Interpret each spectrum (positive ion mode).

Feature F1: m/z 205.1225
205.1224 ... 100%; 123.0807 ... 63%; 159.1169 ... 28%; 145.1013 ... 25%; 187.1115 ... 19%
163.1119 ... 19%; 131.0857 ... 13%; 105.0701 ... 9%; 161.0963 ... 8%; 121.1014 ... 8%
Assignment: The ion is C13H17O2+. Observed at 538 s.

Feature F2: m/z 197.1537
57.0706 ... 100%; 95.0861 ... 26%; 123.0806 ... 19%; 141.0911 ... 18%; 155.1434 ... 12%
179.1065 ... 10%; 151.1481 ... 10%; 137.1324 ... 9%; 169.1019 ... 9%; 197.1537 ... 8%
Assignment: Likely formula C12H20O2 ([M+H]+, ion C12H21O2+). Observed at 539 s.

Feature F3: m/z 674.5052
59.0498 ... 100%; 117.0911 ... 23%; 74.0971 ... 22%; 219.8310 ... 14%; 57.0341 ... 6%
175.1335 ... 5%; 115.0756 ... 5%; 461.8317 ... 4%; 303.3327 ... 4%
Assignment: The ion is C33H72NO12+. Likely class: Organooxygen compounds. Observed at 541 s.

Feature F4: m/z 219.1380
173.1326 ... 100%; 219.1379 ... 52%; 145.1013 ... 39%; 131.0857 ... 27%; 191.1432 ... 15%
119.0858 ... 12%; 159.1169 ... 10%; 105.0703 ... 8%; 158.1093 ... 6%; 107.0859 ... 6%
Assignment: The ion is C14H19O2+. Observed at 542 s.

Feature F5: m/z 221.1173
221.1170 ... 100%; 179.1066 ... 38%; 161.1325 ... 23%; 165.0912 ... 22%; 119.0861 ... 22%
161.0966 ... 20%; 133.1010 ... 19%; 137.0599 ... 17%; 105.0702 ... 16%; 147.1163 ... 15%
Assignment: The ion is C13H17O3+. Observed at 548 s.

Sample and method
Source given for the study: environmental samples
MS platform: Q Exactive HF
Preparation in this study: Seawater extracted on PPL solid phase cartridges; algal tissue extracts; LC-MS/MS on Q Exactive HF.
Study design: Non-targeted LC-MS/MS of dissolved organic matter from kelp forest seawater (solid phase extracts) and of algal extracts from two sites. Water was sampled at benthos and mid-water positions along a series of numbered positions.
Sample: setting: kelp forest site 2; material: seawater dissolved organic matter; water position: Mid_water; extract: PPL solid phase extraction
Dataset: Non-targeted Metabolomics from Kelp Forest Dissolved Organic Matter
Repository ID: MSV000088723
